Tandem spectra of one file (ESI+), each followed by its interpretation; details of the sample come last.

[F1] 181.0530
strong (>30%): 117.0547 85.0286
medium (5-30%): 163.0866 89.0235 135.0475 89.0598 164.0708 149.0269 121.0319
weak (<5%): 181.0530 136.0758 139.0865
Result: Peaks explained: 149.0269 C5H9O3S+, 135.0475 C5H11O2S+, 117.0547 C5H9O3+, 89.0598 C4H9O2+, 89.0235 C3H5O3+, 85.0286 C4H5O2+. Ion formula C6H13O4S+; adduct and structure open. RT = 1.0 min

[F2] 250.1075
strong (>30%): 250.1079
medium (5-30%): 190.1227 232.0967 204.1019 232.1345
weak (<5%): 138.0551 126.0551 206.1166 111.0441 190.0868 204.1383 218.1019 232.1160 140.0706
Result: Assigned ions: 232.0967 C13H14NO3+, 204.1019 C12H14NO2+. Ion formula C13H16NO4+; adduct and structure open. RT = 1.0 min

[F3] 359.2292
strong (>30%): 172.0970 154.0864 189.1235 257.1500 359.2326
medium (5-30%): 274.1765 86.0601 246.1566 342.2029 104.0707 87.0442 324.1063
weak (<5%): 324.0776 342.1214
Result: Assigned ions: 189.1235 C8H17N2O3+, 172.0970 C8H14NO3+, 154.0864 C8H12NO2+. Likely formula C16H30N4O5 ([M+H]+, ion C16H31N4O5+). Likely class: Carboxylic acids and derivatives. RT = 1.1 min.
Structure candidates for C16H30N4O5 [M+H]+, most likely first: 47% NCCCC(=O)NCCCC(=O)NCCCC(=O)NCCCC(=O)O | 53% other

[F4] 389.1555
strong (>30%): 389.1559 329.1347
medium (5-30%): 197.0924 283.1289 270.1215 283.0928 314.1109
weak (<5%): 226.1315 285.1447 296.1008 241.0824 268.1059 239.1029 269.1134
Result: Assigned ions: 329.1347 C14H21N2O7+, 283.1289 C13H19N2O5+, 197.0924 C9H13N2O3+. Likely formula C16H24N2O9 ([M+H]+, ion C16H25N2O9+). Likely class: Carboxylic acids and derivatives. RT = 1.4 min

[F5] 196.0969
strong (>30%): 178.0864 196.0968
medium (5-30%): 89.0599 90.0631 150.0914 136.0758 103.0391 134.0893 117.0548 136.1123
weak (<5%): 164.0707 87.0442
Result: Ion formula C10H14NO3+; adduct and structure open. RT = 1.7 min

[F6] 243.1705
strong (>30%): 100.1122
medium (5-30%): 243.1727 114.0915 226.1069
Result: Assigned ions: 114.0915 C6H12NO+, 100.1122 C6H14N+. Likely formula C12H22N2O3 ([M+H]+, ion C12H23N2O3+). Likely class: Carboxylic acids and derivatives. RT = 2.1 min

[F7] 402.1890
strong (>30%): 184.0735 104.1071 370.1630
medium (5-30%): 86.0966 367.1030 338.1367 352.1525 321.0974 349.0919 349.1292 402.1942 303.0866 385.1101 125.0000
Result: Peaks explained: 370.1630 C14H29NO8P+, 184.0735 C5H15NO4P+, 104.1071 C5H14NO+. Likely formula C15H32NO9P ([M+H]+, ion C15H33NO9P+). RT = 2.4 min

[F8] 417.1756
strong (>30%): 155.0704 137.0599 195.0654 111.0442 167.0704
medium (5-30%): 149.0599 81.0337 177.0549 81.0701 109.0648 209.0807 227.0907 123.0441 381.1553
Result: Peaks explained: 195.0654 C10H11O4+, 167.0704 C9H11O3+, 155.0704 C8H11O3+, 149.0599 C9H9O2+, 137.0599 C8H9O2+, 111.0442 C6H7O2+. Likely formula C19H28O10 ([M+H]+, ion C19H29O10+). RT = 4.1 min

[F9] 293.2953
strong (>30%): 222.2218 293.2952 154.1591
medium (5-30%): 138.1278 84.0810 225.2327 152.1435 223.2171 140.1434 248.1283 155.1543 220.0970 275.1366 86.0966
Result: Fragment formulas: 222.2218 C15H28N+, 154.1591 C10H20N+, 138.1278 C9H16N+, 84.0810 C5H10N+. Ion formula C19H37N2+; adduct and structure open. RT = 4.3 min

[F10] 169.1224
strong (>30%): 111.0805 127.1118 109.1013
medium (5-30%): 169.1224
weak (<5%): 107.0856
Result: Fragments: 127.1118 C8H15O+, 111.0805 C7H11O+, 109.1013 C8H13+, 107.0856 C8H11+. Ion formula C10H17O2+; adduct and structure open. RT = 4.5 min

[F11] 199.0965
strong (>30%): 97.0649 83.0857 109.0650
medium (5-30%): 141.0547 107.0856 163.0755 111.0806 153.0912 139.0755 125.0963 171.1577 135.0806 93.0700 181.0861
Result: Peaks explained: 141.0547 C7H9O3+, 109.0650 C7H9O+, 97.0649 C6H9O+, 83.0857 C6H11+. Ion formula C10H15O4+; adduct and structure open. RT = 4.7 min

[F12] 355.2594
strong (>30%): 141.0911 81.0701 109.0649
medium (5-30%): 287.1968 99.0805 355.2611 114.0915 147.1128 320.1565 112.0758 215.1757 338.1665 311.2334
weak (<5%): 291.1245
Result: Peaks explained: 287.1968 C14H27N2O4+, 141.0911 C8H13O2+, 114.0915 C6H12NO+, 109.0649 C7H9O+, 99.0805 C6H11O+, 81.0701 C6H9+. Likely formula C19H34N2O4 ([M+H]+, ion C19H35N2O4+). RT = 4.9 min

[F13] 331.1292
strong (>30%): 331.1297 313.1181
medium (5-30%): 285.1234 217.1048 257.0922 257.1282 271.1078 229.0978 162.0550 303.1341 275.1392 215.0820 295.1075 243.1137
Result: Fragments: 313.1181 C17H17N2O4+, 285.1234 C16H17N2O3+. Ion formula C17H19N2O5+; adduct and structure open. RT = 5.0 min

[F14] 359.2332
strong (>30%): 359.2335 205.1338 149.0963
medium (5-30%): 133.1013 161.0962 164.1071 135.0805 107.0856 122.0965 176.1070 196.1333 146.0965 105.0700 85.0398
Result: Main product ions: 205.1338 C12H17N2O+, 161.0962 C11H13O+, 149.0963 C10H13O+, 133.1013 C10H13+. Ion formula C21H31N2O3+; adduct and structure open. RT = 5.1 min

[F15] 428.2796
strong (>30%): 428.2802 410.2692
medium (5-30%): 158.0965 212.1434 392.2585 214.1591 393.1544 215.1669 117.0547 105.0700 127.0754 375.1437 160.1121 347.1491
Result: Tentative composition C26H38NO4+. RT = 5.2 min

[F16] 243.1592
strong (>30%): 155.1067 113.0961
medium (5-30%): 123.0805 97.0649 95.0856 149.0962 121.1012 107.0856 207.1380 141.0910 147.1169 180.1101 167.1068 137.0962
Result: Fragments: 155.1067 C9H15O2+, 113.0961 C7H13O+. Likely formula C13H22O4 ([M+H]+, ion C13H23O4+). RT = 5.4 min

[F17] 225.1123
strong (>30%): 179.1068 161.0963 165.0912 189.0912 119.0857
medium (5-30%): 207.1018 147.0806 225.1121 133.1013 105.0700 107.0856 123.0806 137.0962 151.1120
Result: Ion formula C12H17O4+; adduct and structure open. RT = 5.5 min

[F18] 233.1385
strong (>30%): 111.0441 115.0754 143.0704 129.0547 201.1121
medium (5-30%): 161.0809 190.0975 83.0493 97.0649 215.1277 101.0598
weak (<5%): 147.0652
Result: Likely formula C11H20O5 ([M+H]+, ion C11H21O5+). RT = 5.9 min.
Structure candidates for C11H20O5 [M+H]+, most likely first: 26% 6-O-(4-hydroxybutyl) 1-O-methyl hexanedioate, COC(=O)CCCCC(=O)OCCCCO | 16% 7-(4-hydroxybutoxy)-7-oxoheptanoic acid, O=C(O)CCCCCC(=O)OCCCCO | 3% neopentyl glycol adipate, CC(C)(CO)COC(=O)CCCCC(=O)O | 55% other

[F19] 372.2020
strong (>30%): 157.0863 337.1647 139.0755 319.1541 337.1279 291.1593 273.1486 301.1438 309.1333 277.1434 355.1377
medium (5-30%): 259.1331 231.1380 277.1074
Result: Main product ions: 337.1647 C18H25O6+, 157.0863 C8H13O3+, 139.0755 C8H11O2+. Likely formula C18H26O7 ([M+NH4]+, ion C18H30NO7+). RT = 6.0 min

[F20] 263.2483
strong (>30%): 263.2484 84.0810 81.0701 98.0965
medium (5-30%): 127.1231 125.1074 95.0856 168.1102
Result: Ion formula C17H31N2+; adduct and structure open. RT = 6.1 min

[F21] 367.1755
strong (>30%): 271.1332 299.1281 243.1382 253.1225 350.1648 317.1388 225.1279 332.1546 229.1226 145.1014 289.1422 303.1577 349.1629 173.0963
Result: Fragment formulas: 299.1281 C18H19O4+, 271.1332 C17H19O3+, 253.1225 C17H17O2+, 243.1382 C16H19O2+. Likely formula C19H26O7 ([M+H]+, ion C19H27O7+). RT = 6.4 min

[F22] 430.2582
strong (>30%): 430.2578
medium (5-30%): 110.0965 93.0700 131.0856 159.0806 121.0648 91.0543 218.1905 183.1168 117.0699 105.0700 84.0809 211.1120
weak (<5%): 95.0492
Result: Assigned ions: 131.0856 C10H11+, 110.0965 C7H12N+, 93.0700 C7H9+. Ion formula C25H36NO5+; adduct and structure open. RT = 6.5 min

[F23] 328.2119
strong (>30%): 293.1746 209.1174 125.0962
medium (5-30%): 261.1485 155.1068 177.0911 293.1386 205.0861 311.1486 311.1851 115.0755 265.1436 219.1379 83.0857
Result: Fragment formulas: 293.1746 C17H25O4+, 261.1485 C16H21O3+, 209.1174 C12H17O3+, 125.0962 C8H13O+. Ion formula C17H30NO5+; adduct and structure open. RT = 6.5 min

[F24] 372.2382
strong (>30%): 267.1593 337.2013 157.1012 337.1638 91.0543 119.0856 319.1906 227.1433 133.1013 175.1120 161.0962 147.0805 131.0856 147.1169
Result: Fragments: 337.2013 C19H29O5+, 319.1906 C19H27O4+, 267.1593 C15H23O4+, 157.1012 C12H13+, 119.0856 C9H11+, 91.0543 C7H7+. Likely formula C19H30O6 ([M+NH4]+, ion C19H34NO6+). RT = 7.1 min

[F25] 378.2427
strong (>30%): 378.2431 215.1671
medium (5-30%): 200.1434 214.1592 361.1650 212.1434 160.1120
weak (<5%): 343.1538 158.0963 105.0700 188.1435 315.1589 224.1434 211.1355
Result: Fragments: 214.1592 C15H20N+, 212.1434 C15H18N+, 200.1434 C14H18N+, 160.1120 C11H14N+, 158.0963 C11H12N+, 105.0700 C8H9+. Tentative composition C25H32NO2+. RT = 7.1 min

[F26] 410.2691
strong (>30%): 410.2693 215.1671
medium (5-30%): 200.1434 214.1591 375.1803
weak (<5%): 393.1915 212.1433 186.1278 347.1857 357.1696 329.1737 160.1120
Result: Fragment formulas: 214.1591 C15H20N+, 212.1433 C15H18N+, 200.1434 C14H18N+. Likely formula C26H35NO3 ([M+H]+, ion C26H36NO3+). RT = 7.3 min.
Structure candidates for C26H35NO3 [M+H]+, most likely first: 15% COC(=O)C=C1CCC2C3CC=C4C=C(N5CCCC5)CCC4(C)C3C(=O)CC12C | 85% other

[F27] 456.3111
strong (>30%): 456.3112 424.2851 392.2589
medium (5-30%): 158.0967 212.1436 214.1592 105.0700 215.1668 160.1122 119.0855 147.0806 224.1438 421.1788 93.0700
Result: Fragment formulas: 424.2851 C27H38NO3+, 392.2589 C26H34NO2+. Ion formula C28H42NO4+; adduct and structure open. RT = 7.4 min

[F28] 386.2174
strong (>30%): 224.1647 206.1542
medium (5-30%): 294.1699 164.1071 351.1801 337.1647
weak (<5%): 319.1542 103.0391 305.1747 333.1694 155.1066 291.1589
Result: Main product ions: 294.1699 C16H24NO4+, 224.1647 C13H22NO2+, 206.1542 C13H20NO+. Ion formula C19H32NO7+; adduct and structure open. RT = 7.6 min

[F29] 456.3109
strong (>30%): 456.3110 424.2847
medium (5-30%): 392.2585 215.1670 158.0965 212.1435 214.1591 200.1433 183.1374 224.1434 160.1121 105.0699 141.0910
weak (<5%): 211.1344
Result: Peaks explained: 424.2847 C27H38NO3+, 392.2585 C26H34NO2+. Ion formula C28H42NO4+; adduct and structure open. RT = 7.7 min

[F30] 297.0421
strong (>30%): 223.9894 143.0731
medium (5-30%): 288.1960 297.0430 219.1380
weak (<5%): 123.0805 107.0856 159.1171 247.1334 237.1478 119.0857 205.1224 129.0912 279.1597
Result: No annotation. RT = 7.8 min

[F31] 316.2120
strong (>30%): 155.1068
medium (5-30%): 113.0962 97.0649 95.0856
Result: Fragments: 155.1068 C9H15O2+, 113.0962 C7H13O+, 97.0649 C6H9O+. Likely formula C16H26O5 ([M+NH4]+, ion C16H30NO5+). RT = 7.9 min

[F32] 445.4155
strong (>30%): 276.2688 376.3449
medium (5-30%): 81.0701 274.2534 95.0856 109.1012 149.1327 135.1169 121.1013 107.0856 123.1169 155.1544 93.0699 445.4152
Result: Fragments: 276.2688 C19H34N+, 274.2534 C19H32N+, 81.0701 C6H9+. Ion formula C29H53N2O+; adduct and structure open. RT = 8.1 min

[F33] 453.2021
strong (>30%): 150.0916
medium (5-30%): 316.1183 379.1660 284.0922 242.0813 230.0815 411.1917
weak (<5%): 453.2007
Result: Fragment formulas: 379.1660 C22H23N2O4+, 316.1183 C17H18NO5+, 284.0922 C16H14NO4+, 150.0916 C9H12NO+. Likely formula C25H28N2O6 ([M+H]+, ion C25H29N2O6+). RT = 8.4 min

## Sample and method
Source given for the study: Ocean Environmental Samples
Acquired on: Q Exactive
Method: Q Exactive
Title: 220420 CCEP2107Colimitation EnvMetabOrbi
